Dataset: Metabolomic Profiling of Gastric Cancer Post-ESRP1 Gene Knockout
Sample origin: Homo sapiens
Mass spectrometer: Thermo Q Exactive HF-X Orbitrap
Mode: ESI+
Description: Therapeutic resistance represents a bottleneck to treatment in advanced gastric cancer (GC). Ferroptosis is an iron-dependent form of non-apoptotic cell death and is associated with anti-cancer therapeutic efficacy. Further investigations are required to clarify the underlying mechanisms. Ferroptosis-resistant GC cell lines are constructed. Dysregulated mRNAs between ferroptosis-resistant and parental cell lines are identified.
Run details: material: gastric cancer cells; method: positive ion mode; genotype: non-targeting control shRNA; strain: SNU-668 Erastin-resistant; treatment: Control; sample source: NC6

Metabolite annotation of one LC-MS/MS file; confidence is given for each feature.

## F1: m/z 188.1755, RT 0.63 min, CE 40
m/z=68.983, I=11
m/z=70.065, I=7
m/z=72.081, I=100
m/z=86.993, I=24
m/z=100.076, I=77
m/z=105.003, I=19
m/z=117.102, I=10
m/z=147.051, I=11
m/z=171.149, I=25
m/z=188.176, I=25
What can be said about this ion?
Formula C9H21N3O, ion [M+H]+. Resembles N1-Acetylspermidine (CC(=O)NCCCNCCCCN) but not peak for peak; possibly an isomer.
Peaks:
- 188.176: C9H22N3O+ precursor
- 171.149: C9H19N2O+ (loss of NH3)
- 117.102: C5H13N2O+ (loss of C4H9N)
- 100.076: C5H10NO+ (loss of C4H12N2)
- 72.081: C4H10N+
- 70.065: C4H8N+

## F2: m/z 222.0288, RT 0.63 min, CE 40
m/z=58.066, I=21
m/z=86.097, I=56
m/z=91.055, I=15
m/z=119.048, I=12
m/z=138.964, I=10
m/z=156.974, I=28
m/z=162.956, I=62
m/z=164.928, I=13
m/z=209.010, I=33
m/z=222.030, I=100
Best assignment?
C5H14NO4P, seen as [M+K]+; assigned to Phosphocholine, C[N+](C)(C)CCOP(=O)([O-])O.
Peaks:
- 222.030: C5H14KNO4P+ precursor
- 162.956: C2H5KO4P+ (loss of C3H9N)
- 86.097: C5H12N+
- 58.066: C3H8N+ dimethyliminium
Chance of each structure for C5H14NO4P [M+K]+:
- Phosphocholine, C[N+](C)(C)CCOP(=O)([O-])O 98%
- not listed 2%

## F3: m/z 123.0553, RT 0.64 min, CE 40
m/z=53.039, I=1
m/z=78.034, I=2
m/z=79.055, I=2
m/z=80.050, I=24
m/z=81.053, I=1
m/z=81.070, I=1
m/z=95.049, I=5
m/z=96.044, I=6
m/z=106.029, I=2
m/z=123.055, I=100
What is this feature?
Level 2: Nicotinamide | C6H6N2O | [M+H]+ | NC(=O)c1cccnc1.
Peaks:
- 123.055: C6H7N2O+ precursor
- 106.029: C6H4NO+ (loss of NH3)
- 96.044: C5H6NO+ (loss of HCN)
- 80.050: C5H6N+ (loss of HNCO)
- 78.034: C5H4N+ (loss of CH3NO)
- 53.039: C4H5+ (loss of C2H2N2O)

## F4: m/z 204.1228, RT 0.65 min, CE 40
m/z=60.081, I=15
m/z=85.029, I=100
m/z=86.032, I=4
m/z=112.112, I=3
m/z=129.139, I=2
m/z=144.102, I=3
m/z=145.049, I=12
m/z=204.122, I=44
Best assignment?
[M]+, C9H18NO4, CC(=O)OC(CC(=O)O)C[N+](C)(C)C, Acetylcarnitine [level 2].
Peaks:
- 204.122: C9H18NO4+ precursor
- 145.049: C6H9O4+ (loss of C3H9N)
- 144.102: C7H14NO2+ (loss of C2H4O2)
- 85.029: C4H5O2+ acylcarnitine marker
- 60.081: C3H10N+ protonated trimethylamine

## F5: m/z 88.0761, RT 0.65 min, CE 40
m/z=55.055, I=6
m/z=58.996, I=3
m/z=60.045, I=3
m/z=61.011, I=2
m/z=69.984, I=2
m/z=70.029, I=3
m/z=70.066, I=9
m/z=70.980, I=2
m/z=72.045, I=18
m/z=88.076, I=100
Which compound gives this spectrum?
Composition C4H10NO+; not identified further.
Peaks:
- 88.076: C4H10NO+ precursor
- 72.045: C3H6NO+ (loss of CH4)
- 70.066: C4H8N+ (loss of H2O)
- 60.045: C2H6NO+ (loss of C2H4)
Chance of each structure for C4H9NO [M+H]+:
- Isobutyramide, CC(C)C(N)=O 34%
- Dimethylacetamide, CC(=O)N(C)C 17%
- Butyramide, CCCC(N)=O 13%
- 2-amino-2-methylcyclopropan-1-ol, CC1(N)CC1O 4%
- butanal oxime, CCCC=NO 4%
- not listed 28%

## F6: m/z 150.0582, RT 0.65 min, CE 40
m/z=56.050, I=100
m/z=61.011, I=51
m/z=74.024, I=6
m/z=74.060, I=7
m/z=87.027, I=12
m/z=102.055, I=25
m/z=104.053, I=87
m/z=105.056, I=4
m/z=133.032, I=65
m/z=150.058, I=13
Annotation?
Methionine, C5H11NO2S, [M+H]+, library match (level 2). SMILES CSCCC(N)C(=O)O.
Peaks:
- 150.058: C5H12NO2S+ precursor
- 133.032: C5H9O2S+ (loss of NH3)
- 104.053: C4H10NS+ (loss of CH2O2)
- 102.055: C4H8NO2+ (loss of CH4S)
- 87.027: C4H7S+ (loss of CH5NO2)
- 74.060: C3H8NO+ (loss of C2H4OS)
- 74.024: C2H4NO2+ (loss of C3H8S)
- 61.011: C2H5S+ (loss of C3H7NO2)
- 56.050: C3H6N+ (loss of C2H6O2S)

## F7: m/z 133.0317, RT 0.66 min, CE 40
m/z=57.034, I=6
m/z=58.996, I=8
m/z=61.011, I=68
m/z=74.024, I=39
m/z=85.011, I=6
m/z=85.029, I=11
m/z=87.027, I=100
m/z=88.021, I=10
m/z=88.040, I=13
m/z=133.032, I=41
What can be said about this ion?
Ion C5H9O2S+, likely [M+H]+ of C5H8O2S; structure open.
Peaks:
- 133.032: C5H9O2S+ precursor
- 87.027: C4H7S+ (loss of CH2O2)
- 85.029: C4H5O2+ (loss of CH4S)
- 85.011: C4H5S+ (loss of CH4O2)
- 61.011: C2H5S+ (loss of C3H4O2)
- 58.996: C2H3S+ (loss of C3H6O2)
- 57.034: C3H5O+ (loss of C2H4OS)
Chance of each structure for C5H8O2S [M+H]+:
- 3-methylsulfanyloxolan-2-one, CSC1CCOC1=O 42%
- not listed 58%

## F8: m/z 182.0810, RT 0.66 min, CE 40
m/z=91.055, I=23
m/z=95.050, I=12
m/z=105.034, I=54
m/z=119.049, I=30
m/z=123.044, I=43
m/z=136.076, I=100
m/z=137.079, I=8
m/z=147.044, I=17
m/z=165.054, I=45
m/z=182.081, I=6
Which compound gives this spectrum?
Composition C9H12NO3+; not identified further.
Peaks:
- 182.081: C9H12NO3+ precursor
- 165.054: C9H9O3+ (loss of NH3)
- 147.044: C9H7O2+ (loss of H2O + NH3)
- 136.076: C8H10NO+ (loss of CH2O2)
- 123.044: C7H7O2+ (loss of C2H5NO)
- 119.049: C8H7O+ (loss of CH5NO2)
- 105.034: C7H5O+ (loss of C2H7NO2)
- 95.050: C6H7O+ (loss of C3H5NO2)
- 91.055: C7H7+ (loss of C2H5NO3)
